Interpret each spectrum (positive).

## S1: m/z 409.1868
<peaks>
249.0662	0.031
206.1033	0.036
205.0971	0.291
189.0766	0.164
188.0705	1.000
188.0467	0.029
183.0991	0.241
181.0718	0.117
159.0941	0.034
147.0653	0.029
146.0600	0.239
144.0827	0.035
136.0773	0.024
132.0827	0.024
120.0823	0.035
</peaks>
[2M+H]+ of C11H12N2O2. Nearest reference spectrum Tryptophan, NC(Cc1c[nH]c2ccccc12)C(=O)O; the fit is partial, so an isomer is as likely. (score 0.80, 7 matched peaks). RT = 1.0 min.
Peak assignments: 205.0971 = C11H13N2O2+ | 188.0705 = C11H10NO2+ | 146.0600 = C9H8NO+

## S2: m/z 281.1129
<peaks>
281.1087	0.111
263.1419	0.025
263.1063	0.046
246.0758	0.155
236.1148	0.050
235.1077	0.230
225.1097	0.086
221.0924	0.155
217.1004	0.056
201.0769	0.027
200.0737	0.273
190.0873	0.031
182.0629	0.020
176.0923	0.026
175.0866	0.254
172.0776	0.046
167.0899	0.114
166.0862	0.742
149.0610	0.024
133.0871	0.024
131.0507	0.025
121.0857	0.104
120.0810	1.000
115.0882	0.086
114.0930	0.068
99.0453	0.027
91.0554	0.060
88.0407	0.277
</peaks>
Level 2: Asp-Phe | C13H16N2O5 | [M+H]+ | C(N)(CC(=O)O)C(=O)NC(Cc1ccccc1)C(=O)O Isomers are not excluded. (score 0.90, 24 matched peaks). RT = 1.1 min.
Peak assignments: 246.0758 = C13H12NO4+ (loss of H2O + NH3) | 235.1077 = C12H15N2O3+ (loss of CH2O2) | 221.0924 = C11H13N2O3+ (piece *C(N)C(=O)NC(Cc1ccccc1)C(=O)O) | 190.0873 = C11H12NO2+ (loss of C2H5NO3) | 175.0866 = C10H11N2O+ | 166.0862 = C9H12NO2+ (piece *NC(Cc1ccccc1)C(=O)O) | 120.0810 = C8H10N+ phenylalanine immonium

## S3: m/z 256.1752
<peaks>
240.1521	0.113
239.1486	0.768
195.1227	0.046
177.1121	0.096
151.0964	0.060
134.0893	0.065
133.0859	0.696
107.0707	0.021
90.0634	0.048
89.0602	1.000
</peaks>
[M+NH4]+ of C10H22O6: pentaethylene glycol, OCCOCCOCCOCCOCCO. (p = 0.91). RT = 1.0 min.
Possible structures for C10H22O6 [M+NH4]+ (probability): pentaethylene glycol, OCCOCCOCCOCCOCCO, p=91% | something else, p=9%
Peak assignments: 239.1486 = C10H23O6+ (loss of NH3) | 195.1227 = C8H19O5+ (piece *OCCOCCOCCOCCO) | 177.1121 = C8H17O4+ (piece *CCOCCOCCOCCO) | 151.0964 = C6H15O4+ (piece *OCCOCCOCCO) | 133.0859 = C6H13O3+ (piece *CCOCCOCCO) | 89.0602 = C4H9O2+ (piece *CCOCCO)

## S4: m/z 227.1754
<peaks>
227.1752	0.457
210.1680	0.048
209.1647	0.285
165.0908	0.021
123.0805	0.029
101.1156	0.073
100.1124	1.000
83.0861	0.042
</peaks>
The ion is C12H23N2O2+. (p = 1.00). RT = 1.4 min.
Peak assignments: 227.1752 = C12H23N2O2+ precursor | 209.1647 = C12H21N2O+ (loss of H2O) | 100.1124 = C6H14N+ | 83.0861 = C6H11+

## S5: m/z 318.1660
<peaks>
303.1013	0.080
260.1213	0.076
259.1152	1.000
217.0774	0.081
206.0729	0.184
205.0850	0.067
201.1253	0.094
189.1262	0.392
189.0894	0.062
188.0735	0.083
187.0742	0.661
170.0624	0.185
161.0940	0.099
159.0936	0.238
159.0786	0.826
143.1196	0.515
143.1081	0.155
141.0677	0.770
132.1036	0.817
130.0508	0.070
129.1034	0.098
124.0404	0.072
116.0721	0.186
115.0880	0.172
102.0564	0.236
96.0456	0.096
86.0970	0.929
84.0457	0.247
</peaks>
C13H24N3O6+; most likely C13H23N3O6 as [M+H]+. No structure assigned. (p = 0.92). RT = 1.0 min.
Peak assignments: 259.1152 = C10H17N3O5+• | 189.1262 = C11H15N3+• | 187.0742 = C10H9N3O+• | 159.0786 = C9H9N3+• | 130.0508 = C5H8NO3+ | 86.0970 = C5H12N+

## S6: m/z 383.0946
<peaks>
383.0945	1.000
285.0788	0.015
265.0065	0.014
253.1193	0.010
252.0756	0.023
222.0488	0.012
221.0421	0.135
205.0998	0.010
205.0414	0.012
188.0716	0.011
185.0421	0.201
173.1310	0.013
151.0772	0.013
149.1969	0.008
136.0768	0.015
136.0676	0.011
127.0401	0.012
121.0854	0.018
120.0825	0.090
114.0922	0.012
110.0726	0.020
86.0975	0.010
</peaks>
Unknown. RT = 1.1 min

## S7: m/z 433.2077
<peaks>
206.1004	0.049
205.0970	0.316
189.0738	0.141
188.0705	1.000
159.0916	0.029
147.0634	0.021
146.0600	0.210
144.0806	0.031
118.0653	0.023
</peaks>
C21H29N4O6+; most likely C21H28N4O6 as [M+H]+. No structure assigned. (p = 0.98). RT = 1.0 min.
Peak assignments: 205.0970 = C11H13N2O2+ | 188.0705 = C11H10NO2+ | 146.0600 = C9H8NO+

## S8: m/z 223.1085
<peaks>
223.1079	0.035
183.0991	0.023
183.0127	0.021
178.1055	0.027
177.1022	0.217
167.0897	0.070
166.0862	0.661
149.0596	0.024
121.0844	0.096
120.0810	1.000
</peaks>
C11H14N2O3, seen as [M+H]+. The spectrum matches Glycyl-L-phenylalanine, C(c1ccccc1)C(NC(=O)CN)C(=O)O (MSI level 2). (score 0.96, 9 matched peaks). RT = 1.0 min.
Peak assignments: 223.1079 = C11H15N2O3+ precursor | 177.1022 = C10H13N2O+ (loss of CH2O2) | 166.0862 = C9H12NO2+ (piece *NC(Cc1ccccc1)C(=O)O) | 149.0596 = C9H9O2+ (piece *C(Cc1ccccc1)C(=O)O) | 120.0810 = C8H10N+ phenylalanine immonium

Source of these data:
Organism or sample type: Homo sapiens
Instrument: Q Exactive
Preparation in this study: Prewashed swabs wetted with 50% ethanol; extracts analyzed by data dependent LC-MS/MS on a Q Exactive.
Material: skin and surface swab
Extract: 50% ethanol swab
Title: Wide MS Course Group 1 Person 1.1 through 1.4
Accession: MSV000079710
